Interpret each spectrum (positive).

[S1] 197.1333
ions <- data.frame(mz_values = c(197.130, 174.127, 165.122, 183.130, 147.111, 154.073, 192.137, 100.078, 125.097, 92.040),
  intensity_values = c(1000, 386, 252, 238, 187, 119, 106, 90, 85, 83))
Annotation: No confident match or formula. Eluted at 363 s.

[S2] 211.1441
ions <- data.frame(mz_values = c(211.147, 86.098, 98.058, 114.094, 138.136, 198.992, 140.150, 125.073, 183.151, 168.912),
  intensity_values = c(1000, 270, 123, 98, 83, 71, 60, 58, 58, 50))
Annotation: Unassigned. Eluted at 388 s.

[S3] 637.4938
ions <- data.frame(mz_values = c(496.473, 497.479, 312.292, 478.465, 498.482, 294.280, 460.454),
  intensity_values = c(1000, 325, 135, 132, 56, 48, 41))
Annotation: No annotation. Eluted at 404 s.

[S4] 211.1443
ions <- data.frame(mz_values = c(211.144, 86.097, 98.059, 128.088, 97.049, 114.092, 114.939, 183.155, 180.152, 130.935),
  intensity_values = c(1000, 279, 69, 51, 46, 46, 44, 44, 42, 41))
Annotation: Likely formula C11H18N2O2 ([M+H]+, ion C11H19N2O2+). Likely class: Carboxylic acids and derivatives. Eluted at 432 s.
Assigned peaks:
- 211.144 precursor
- 114.092 C6H12NO+ loss of C5H7NO
- 98.059 C5H8NO+ loss of C6H11NO
- 86.097 C5H12N+ loss of C6H7NO2
Chance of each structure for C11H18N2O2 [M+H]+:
- Cyclo(proline-leucine), CC(C)CC1NC(=O)C2CCCN2C1=O, p=22%
- none of these, p=78%

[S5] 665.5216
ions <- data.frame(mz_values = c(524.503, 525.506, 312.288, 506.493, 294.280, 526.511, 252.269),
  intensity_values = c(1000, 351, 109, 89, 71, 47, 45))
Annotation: Likely formula C35H73N2O7P ([M+H]+, ion C35H74N2O7P+). Likely class: Organic phosphoric acids and derivatives. Eluted at 451 s.
Assigned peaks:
- 524.503 C33H66NO3+ loss of C2H8NO4P
- 506.493 C33H64NO2+ loss of C2H10NO5P
- 312.288 C19H38NO2+
- 294.280 C19H36NO+
- 252.269 C17H34N+

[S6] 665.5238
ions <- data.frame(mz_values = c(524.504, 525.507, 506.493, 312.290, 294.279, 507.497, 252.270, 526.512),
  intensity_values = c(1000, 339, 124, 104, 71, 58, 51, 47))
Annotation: Likely formula C35H73N2O7P ([M+H]+, ion C35H74N2O7P+). Likely class: Organic phosphoric acids and derivatives. Eluted at 453 s.
Assigned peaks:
- 524.504 C33H66NO3+ loss of C2H8NO4P
- 506.493 C33H64NO2+ loss of C2H10NO5P
- 312.290 C19H38NO2+
- 294.279 C19H36NO+

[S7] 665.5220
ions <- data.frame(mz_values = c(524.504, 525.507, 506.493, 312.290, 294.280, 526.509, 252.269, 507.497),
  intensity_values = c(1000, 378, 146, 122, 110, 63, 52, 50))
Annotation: Likely formula C35H73N2O7P ([M+H]+, ion C35H74N2O7P+). Likely class: Organic phosphoric acids and derivatives. Eluted at 453 s.
Assigned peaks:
- 524.504 C33H66NO3+ loss of C2H8NO4P
- 506.493 C33H64NO2+ loss of C2H10NO5P
- 312.290 C19H38NO2+
- 294.280 C19H36NO+
- 252.269 C17H34N+

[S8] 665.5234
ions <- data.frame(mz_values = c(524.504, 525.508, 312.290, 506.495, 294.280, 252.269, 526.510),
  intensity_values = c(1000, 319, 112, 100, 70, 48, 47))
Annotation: Likely formula C35H73N2O7P ([M+H]+, ion C35H74N2O7P+). Likely class: Organic phosphoric acids and derivatives. Eluted at 462 s.
Assigned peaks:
- 524.504 C33H66NO3+ loss of C2H8NO4P
- 506.495 C33H64NO2+ loss of C2H10NO5P
- 312.290 C19H38NO2+
- 294.280 C19H36NO+
- 252.269 C17H34N+

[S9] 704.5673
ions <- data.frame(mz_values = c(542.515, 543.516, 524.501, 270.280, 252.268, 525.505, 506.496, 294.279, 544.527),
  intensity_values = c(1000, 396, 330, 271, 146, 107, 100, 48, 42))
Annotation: Likely formula C39H77NO9 ([M+H]+, ion C39H78NO9+). Likely class: Sphingolipids. Eluted at 463 s.
Assigned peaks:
- 544.527 C33H70NO4+ loss of C6H8O5
- 542.515 C33H68NO4+ loss of C6H10O5
- 524.501 C33H66NO3+ loss of C6H12O6
- 506.496 C33H64NO2+ loss of C6H14O7
- 294.279 C19H36NO+
- 270.280 C17H36NO+
- 252.268 C17H34N+

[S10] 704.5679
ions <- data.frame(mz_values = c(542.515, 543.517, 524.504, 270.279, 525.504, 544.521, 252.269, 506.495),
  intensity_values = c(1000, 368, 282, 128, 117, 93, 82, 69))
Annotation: Likely formula C39H77NO9 ([M+H]+, ion C39H78NO9+). Likely class: Sphingolipids. Eluted at 463 s.
Assigned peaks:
- 542.515 C33H68NO4+ loss of C6H10O5
- 525.504 C37H65O+ loss of C2H13NO8
- 524.504 C33H66NO3+ loss of C6H12O6
- 506.495 C33H64NO2+ loss of C6H14O7
- 270.279 C17H36NO+
- 252.269 C17H34N+

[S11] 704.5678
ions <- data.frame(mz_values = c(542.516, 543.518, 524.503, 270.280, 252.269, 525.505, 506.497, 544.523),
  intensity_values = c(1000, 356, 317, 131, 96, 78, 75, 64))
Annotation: Likely formula C39H77NO9 ([M+H]+, ion C39H78NO9+). Eluted at 464 s.
Assigned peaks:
- 542.516 C33H68NO4+ loss of C6H10O5
- 524.503 C33H66NO3+ loss of C6H12O6
- 270.280 C17H36NO+
- 252.269 C17H34N+

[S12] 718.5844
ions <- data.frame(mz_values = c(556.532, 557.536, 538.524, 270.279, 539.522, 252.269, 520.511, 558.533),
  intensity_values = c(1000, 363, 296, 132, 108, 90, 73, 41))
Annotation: Likely formula C40H79NO9 ([M+H]+, ion C40H80NO9+). Eluted at 476 s.
Assigned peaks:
- 556.532 C34H70NO4+ loss of C6H10O5
- 520.511 C34H66NO2+ loss of C6H14O7
- 270.279 C17H36NO+
- 252.269 C17H34N+

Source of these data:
Study organism: Homo sapiens
Instrument: maXis
Extract: SPE, 100% methanol elution
Material: culture supernatant
Setting: anaerobic
Method: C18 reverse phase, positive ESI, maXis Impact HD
Medium: tryptic soy broth
Strain: Bacteroides fragilis 3 1 12
Project: HMP cultures full set
Tags: bacteria, cultures, gut
MassIVE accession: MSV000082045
